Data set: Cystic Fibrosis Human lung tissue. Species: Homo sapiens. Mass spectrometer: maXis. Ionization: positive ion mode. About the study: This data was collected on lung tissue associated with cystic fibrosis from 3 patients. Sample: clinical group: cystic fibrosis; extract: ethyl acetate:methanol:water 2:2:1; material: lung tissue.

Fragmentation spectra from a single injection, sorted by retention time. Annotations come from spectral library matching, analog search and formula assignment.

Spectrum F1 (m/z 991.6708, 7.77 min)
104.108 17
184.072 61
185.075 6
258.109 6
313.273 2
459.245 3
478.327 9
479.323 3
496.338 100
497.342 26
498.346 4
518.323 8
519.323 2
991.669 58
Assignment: Ion formula C48H101N2O14P2+; adduct and structure open. Confidence 0.98.
Peak formulas, by exact mass: 104.108 C5H14NO+; 258.109 C8H21NO6P+; 991.669 C48H101N2O14P2+ precursor

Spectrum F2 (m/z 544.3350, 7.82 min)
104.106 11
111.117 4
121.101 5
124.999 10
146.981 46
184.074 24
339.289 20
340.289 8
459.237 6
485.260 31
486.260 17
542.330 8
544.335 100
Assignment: C26H52NNaO7P+; most likely C26H52NO7P as [M+Na]+. No structure assigned. Confidence 0.91.
Peak formulas, by exact mass: 104.106 C5H14NO+; 111.117 C8H15+; 121.101 C9H13+; 485.260 C23H43NaO7P+ (C3H9N lost); 486.260 C22H42NNaO7P+ (C4H10 lost)

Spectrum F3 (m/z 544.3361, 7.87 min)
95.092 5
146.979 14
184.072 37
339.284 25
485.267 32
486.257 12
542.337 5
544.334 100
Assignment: Ion formula C26H52NNaO7P+; adduct and structure open. Confidence 1.00.
Peak formulas, by exact mass: 339.284 C19H40NaO3+; 486.257 C22H42NNaO7P+ (C4H10 lost); 544.334 C26H52NNaO7P+ precursor

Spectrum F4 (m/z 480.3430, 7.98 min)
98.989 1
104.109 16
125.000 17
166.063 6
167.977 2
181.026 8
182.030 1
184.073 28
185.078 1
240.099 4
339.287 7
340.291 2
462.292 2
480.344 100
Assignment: C24H51NO6P+; most likely C24H50NO6P as [M+H]+. No structure assigned. Likely class: Glycerophospholipids. Confidence 0.97.
Peak formulas, by exact mass: 166.063 C5H13NO3P+; 181.026 C5H10O5P+; 240.099 C8H19NO5P+; 339.287 C21H39O3+; 480.344 C24H51NO6P+ precursor

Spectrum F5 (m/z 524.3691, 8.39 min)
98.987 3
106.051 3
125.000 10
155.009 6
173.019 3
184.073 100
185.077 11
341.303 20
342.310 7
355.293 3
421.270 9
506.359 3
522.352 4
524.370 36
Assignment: Ion formula C26H55NO7P+; adduct and structure open. Likely class: Glycerophospholipids. Confidence 1.00.
Peak formulas, by exact mass: 155.009 C3H8O5P+; 341.303 C21H41O3+; 421.270 C21H42O6P+; 524.370 C26H55NO7P+ precursor

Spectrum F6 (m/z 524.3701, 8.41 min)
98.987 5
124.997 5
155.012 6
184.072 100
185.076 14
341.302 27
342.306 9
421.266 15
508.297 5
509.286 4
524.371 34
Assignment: Ion formula C26H55NO7P+; adduct and structure open. Confidence 1.00.
Peak formulas, by exact mass: 341.302 C21H41O3+; 524.371 C26H55NO7P+ precursor

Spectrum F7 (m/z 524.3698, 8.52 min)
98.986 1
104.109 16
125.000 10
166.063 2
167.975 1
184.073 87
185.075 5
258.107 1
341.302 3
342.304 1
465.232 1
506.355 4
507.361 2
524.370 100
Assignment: Ion formula C26H55NO7P+; adduct and structure open. Confidence 1.00.
Peak formulas, by exact mass: 506.355 C26H53NO6P+ (H2O lost); 524.370 C26H55NO7P+ precursor

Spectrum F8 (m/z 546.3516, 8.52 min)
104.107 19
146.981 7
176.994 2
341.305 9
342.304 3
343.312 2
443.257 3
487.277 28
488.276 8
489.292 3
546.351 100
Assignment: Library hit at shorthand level: LPC 18:0 | C26H54NO7P | [M+Na]+. The spectrum gives chain length, not branching or attachment site.
Peak formulas, by exact mass: 104.107 C5H14NO+; 341.305 C21H41O3+; 487.277 C23H45NaO7P+ (C3H9N lost); 546.351 C26H54NNaO7P+ precursor

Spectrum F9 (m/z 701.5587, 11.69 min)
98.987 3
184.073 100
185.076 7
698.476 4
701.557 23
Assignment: [M+H]+ of SM 34:2;O2, C39H77N2O6P. Confidence 0.95.

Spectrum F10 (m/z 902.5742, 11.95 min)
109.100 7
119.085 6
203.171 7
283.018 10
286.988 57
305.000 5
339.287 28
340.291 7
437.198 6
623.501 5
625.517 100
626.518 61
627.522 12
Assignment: phosphatidylinositol; PI 38:5; C47H81O13P; [M+NH4]+. Sum composition; the individual chains are not resolved.
Peak formulas, by exact mass: 109.100 C8H13+; 119.085 C9H11+; 339.287 C21H39O3+

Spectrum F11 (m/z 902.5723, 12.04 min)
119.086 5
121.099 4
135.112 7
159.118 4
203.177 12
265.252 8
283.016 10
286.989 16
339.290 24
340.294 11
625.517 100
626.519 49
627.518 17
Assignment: PI 38:5, C47H81O13P, [M+NH4]+; phosphatidylinositol by its class-specific fragments.
Peak formulas, by exact mass: 119.086 C9H11+; 265.252 C18H33O+; 283.016 C15H8O4P+; 339.290 C21H39O3+; 627.518 C37H71O7+

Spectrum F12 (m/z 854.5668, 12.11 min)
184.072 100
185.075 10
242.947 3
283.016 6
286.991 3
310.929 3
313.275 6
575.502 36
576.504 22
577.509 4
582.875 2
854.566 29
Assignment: Fragments are those of a phosphatidylcholine. Mass fits PC 42:10, C50H80NO8P, as [M+H]+.
Peak formulas, by exact mass: 283.016 C15H8O4P+; 313.275 C19H37O3+; 575.502 C37H67O4+; 854.566 C50H81NO8P+ precursor

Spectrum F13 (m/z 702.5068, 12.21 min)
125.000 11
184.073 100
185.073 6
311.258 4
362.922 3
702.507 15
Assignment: Lipid: PC 30:2 (C38H72NO8P, [M+H]+).
Peak formulas, by exact mass: 311.258 C19H35O3+; 702.507 C38H73NO8P+ precursor

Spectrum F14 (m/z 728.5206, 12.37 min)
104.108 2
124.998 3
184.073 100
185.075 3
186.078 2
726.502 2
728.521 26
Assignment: [M+H]+ of PC 32:3, C40H74NO8P (rule-based lipid annotation).

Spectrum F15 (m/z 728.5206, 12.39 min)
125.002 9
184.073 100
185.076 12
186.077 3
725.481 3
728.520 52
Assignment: Level 3: PC 32:3 | C40H74NO8P | [M+H]+.

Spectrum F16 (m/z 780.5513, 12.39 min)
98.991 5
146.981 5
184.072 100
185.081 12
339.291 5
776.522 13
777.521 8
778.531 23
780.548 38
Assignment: C44H79NO8P+; most likely C44H78NO8P as [M+H]+. No structure assigned. Confidence 0.95.
Peak formulas, by exact mass: 185.081 C9H13O4+; 780.548 C44H79NO8P+ precursor

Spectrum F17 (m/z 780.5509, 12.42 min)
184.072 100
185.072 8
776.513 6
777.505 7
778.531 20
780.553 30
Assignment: Level 3: PC 36:5 | C44H78NO8P | [M+H]+.

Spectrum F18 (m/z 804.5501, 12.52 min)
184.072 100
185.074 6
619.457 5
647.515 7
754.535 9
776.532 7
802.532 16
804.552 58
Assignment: Fragments are those of a phosphatidylcholine. Mass fits PC 38:7, C46H78NO8P, as [M+H]+.
Peak formulas, by exact mass: 647.515 C40H72O4P+; 754.535 C42H77NO8P+ (C4H2 lost); 804.552 C46H79NO8P+ precursor

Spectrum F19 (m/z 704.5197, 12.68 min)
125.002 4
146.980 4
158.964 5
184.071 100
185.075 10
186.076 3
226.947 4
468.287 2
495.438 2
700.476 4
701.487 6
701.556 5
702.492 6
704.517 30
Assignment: C38H75NO8P+; most likely C38H74NO8P as [M+H]+. No structure assigned. Confidence 0.97.

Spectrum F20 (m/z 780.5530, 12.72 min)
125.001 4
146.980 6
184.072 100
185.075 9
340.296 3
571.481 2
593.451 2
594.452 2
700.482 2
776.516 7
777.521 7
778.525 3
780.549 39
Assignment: C44H79NO8P+; most likely C44H78NO8P as [M+H]+. No structure assigned. Confidence 0.95.

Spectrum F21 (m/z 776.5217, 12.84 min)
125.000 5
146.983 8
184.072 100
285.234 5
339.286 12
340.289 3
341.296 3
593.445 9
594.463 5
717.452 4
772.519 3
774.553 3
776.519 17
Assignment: C44H75NO8P+; most likely C44H74NO8P as [M+H]+. No structure assigned. Confidence 0.93.
Peak formulas, by exact mass: 339.286 C21H39O3+; 776.519 C44H75NO8P+ precursor

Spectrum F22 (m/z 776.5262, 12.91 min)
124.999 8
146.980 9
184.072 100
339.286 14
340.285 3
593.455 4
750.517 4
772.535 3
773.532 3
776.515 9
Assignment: C44H75NO8P+; most likely C44H74NO8P as [M+H]+. No structure assigned. Likely class: Glycerophospholipids. Confidence 0.95.
Peak formulas, by exact mass: 339.286 C21H39O3+; 776.515 C44H75NO8P+ precursor

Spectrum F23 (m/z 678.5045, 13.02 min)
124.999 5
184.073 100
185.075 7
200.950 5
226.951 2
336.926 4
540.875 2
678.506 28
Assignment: Lipid: PC 28:0 (C36H72NO8P, [M+H]+).

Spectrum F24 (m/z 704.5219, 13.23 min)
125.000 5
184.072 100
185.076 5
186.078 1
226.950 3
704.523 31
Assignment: PC 30:1, C38H74NO8P, [M+H]+; phosphatidylcholine by its class-specific fragments.

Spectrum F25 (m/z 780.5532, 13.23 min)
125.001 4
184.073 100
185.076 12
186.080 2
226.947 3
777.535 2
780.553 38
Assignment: Fragments are those of a phosphatidylcholine. Mass fits PC 36:5, C44H78NO8P, as [M+H]+.

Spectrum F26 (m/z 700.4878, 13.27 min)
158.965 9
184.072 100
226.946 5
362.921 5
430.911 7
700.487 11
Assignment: PC 30:3, C38H70NO8P, [M+H]+; phosphatidylcholine by its class-specific fragments.

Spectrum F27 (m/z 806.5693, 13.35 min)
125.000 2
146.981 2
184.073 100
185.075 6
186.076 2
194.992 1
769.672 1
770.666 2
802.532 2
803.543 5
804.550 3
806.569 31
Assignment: [M+H]+ of PC 38:6, C46H80NO8P (rule-based lipid annotation). Sum composition; the individual chains are not resolved.

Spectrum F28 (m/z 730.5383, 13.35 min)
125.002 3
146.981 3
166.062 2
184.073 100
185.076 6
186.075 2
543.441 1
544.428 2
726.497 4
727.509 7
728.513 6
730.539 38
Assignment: C40H77NO8P+; most likely C40H76NO8P as [M+H]+. No structure assigned. Confidence 0.98.

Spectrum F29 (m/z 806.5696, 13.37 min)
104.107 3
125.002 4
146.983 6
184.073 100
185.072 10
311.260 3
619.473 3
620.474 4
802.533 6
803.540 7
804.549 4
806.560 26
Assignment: C46H81NO8P+; most likely C46H80NO8P as [M+H]+. No structure assigned. Confidence 0.92.

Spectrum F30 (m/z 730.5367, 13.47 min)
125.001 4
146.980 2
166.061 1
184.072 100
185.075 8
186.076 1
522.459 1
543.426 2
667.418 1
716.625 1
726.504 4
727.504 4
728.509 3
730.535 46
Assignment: C40H77NO8P+; most likely C40H76NO8P as [M+H]+. No structure assigned. Confidence 0.92.
